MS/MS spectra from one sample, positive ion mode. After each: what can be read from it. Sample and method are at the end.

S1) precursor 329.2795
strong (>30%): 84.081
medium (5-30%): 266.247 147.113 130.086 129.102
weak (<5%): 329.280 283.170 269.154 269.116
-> Level 2: Lauroyl Lysine | C18H36N2O3 | [M+H]+ | CCCCCCCCCCCC(=O)NCCCCC(N)C(=O)O Ambiguous: Lys-C12:0 fits too. It comes off at 13.4 min.
Annotated peaks: 329.280 precursor; 266.247 C17H32NO+; 147.113 C6H15N2O2+; 130.086 C6H12NO2+; 129.102 C6H13N2O+; 84.081 C5H10N+

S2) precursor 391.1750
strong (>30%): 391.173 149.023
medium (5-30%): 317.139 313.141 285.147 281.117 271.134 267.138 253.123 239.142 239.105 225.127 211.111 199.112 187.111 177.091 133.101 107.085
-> Ion C21H27O7+, likely [M+H]+ of C21H26O7; structure open. (p = 1.00). It comes off at 12.1 min.
Annotated peaks: 391.173 precursor; 317.139 C18H21O5+; 285.147 C18H21O3+; 281.117 C18H17O3+; 267.138 C18H19O2+; 253.123 C17H17O2+; 239.142 C17H19O+; 225.127 C16H17O+; 211.111 C15H15O+; 199.112 C14H15O+; 187.111 C13H15O+; 177.091 C11H13O2+; 149.023 C8H5O3+; 133.101 C10H13+; 107.085 C8H11+
Chance of each structure for C21H26O7 [M+H]+: Salvinorin B, COC(=O)C1CC(O)C(=O)C2C1(C)CCC1C(=O)OC(c3ccoc3)CC12C: 0.34; C=C1CC23CC1(O)CCC2C12C=COC(O1)C(C)(C(=O)OC)C2C3C(=O)OC: 0.09; COC1C(=O)C=C(C)C2CC3OC(=O)CC4C(C)C(=O)C5(O)OCC34C5C21C: 0.06; COC1=CCC2CC3OC(=O)CC4(O)C(C)=C(OC)C(=O)C(C2(C)C1=O)C34C (in silico): 0.03; COC(=O)CC1C(C)C(=O)OC2CC3C(C)=CC(=O)CC3(C)C3C(=O)OCC213 (in silico): 0.03; something else: 0.45

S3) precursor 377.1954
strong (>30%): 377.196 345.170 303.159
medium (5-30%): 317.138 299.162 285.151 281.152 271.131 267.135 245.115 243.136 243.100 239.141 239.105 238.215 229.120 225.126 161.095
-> Ion formula C21H29O6+; adduct and structure open. (p = 0.97). It comes off at 13.2 min.
Annotated peaks: 377.196 precursor; 345.170 C20H25O5+; 317.138 C18H21O5+; 303.159 C18H23O4+; 271.131 C17H19O3+; 161.095 C11H13O+

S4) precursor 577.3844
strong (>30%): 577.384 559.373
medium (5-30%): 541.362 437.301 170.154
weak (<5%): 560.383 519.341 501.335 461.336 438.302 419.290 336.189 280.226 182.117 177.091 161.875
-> Best ion formula, uncertain: C32H53N2O7+. (p = 0.66). It comes off at 11.3 min.
Annotated peaks: 577.384 precursor; 559.373 C32H51N2O6+; 541.362 C32H49N2O5+; 461.336 C27H45N2O4+; 437.301 C24H41N2O5+; 170.154 C10H20NO+

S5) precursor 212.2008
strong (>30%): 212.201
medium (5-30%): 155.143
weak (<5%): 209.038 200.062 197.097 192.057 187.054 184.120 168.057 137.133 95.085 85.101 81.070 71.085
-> Ion formula C13H26NO+; adduct and structure open. (p = 1.00). It comes off at 11.3 min.
Annotated peaks: 212.201 precursor; 155.143 C10H19O+; 137.133 C10H17+; 95.085 C7H11+; 85.101 C6H13+; 81.070 C6H9+; 71.085 C5H11+

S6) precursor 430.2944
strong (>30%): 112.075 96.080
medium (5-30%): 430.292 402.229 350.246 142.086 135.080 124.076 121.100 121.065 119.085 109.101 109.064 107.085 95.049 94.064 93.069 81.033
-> Ion formula C26H40NO4+; adduct and structure open. (p = 1.00). It comes off at 11.5 min.
Annotated peaks: 430.292 precursor; 350.246 C24H32NO+; 142.086 C7H12NO2+; 135.080 C9H11O+; 124.076 C7H10NO+; 121.100 C9H13+; 121.065 C8H9O+; 119.085 C9H11+; 112.075 C6H10NO+; 109.101 C8H13+; 109.064 C7H9O+; 107.085 C8H11+; 96.080 C6H10N+; 95.049 C6H7O+; 94.064 C6H8N+; 93.069 C7H9+; 81.033 C5H5O+

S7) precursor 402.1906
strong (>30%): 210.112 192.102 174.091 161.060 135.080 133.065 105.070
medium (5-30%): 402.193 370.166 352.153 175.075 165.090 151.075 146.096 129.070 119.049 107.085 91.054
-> Ion C22H28NO6+, likely [M+H]+ of C22H27NO6; structure open. (p = 0.82). It comes off at 13.1 min.
Annotated peaks: 402.193 precursor; 370.166 C21H24NO5+; 352.153 C21H22NO4+; 210.112 C11H16NO3+; 192.102 C11H14NO2+; 175.075 C11H11O2+; 174.091 C11H12NO+; 165.090 C10H13O2+; 161.060 C10H9O2+; 151.075 C9H11O2+; 146.096 C10H12N+; 135.080 C9H11O+; 133.065 C9H9O+; 129.070 C10H9+; 119.049 C8H7O+; 107.085 C8H11+; 105.070 C8H9+; 91.054 C7H7+

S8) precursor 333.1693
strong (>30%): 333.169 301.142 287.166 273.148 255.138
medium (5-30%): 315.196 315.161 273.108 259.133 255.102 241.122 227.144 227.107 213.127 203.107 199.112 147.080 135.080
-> Ion formula C19H25O5+; adduct and structure open. (p = 1.00). It comes off at 12.8 min.
Annotated peaks: 333.169 precursor; 301.142 C18H21O4+; 273.148 C17H21O3+; 259.133 C16H19O3+; 255.138 C17H19O2+; 255.102 C16H15O3+; 241.122 C16H17O2+; 213.127 C15H17O+; 199.112 C14H15O+; 147.080 C10H11O+; 135.080 C9H11O+

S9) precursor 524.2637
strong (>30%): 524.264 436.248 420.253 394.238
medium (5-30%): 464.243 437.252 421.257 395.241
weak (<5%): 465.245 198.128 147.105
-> Best ion formula, uncertain: C30H38NO7+. (p = 0.69). It comes off at 11.2 min.
Annotated peaks: 524.264 precursor; 464.243 C28H34NO5+; 436.248 C27H34NO4+; 420.253 C27H34NO3+; 394.238 C25H32NO3+; 198.128 C14H16N+

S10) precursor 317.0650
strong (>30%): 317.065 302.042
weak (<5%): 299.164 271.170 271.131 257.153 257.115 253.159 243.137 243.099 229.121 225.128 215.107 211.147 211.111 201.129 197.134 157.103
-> No annotation. It comes off at 12.2 min.

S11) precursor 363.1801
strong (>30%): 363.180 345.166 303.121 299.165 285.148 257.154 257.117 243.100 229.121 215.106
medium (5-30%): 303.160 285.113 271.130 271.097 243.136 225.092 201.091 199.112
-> Ion C20H27O6+, likely [M+H]+ of C20H26O6; structure open. (p = 0.92). It comes off at 10.8 min.
Annotated peaks: 363.180 precursor; 303.160 C18H23O4+; 303.121 C17H19O5+; 299.165 C19H23O3+; 285.148 C18H21O3+; 257.154 C17H21O2+; 257.117 C16H17O3+; 229.121 C15H17O2+; 215.106 C14H15O2+; 201.091 C13H13O2+; 199.112 C14H15O+

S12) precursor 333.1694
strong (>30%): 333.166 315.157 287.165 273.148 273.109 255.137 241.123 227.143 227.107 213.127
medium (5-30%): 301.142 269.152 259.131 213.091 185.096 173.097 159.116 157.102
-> Ion formula C19H25O5+; adduct and structure open. (p = 1.00). It comes off at 12.1 min.
Annotated peaks: 333.166 precursor; 301.142 C18H21O4+; 287.165 C18H23O3+; 273.148 C17H21O3+; 269.152 C18H21O2+; 255.137 C17H19O2+; 241.123 C16H17O2+; 227.143 C16H19O+; 227.107 C15H15O2+; 213.127 C15H17O+; 213.091 C14H13O2+; 185.096 C13H13O+; 173.097 C12H13O+; 159.116 C12H15+; 157.102 C12H13+

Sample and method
Source given for the study: environmental samples
Acquired on: Q Exactive
Preparation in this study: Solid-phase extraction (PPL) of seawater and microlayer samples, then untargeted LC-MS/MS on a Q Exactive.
Extract: solid-phase extraction (PPL)
Setting: seaspray mesocosm
Material: dissolved organic matter
Project: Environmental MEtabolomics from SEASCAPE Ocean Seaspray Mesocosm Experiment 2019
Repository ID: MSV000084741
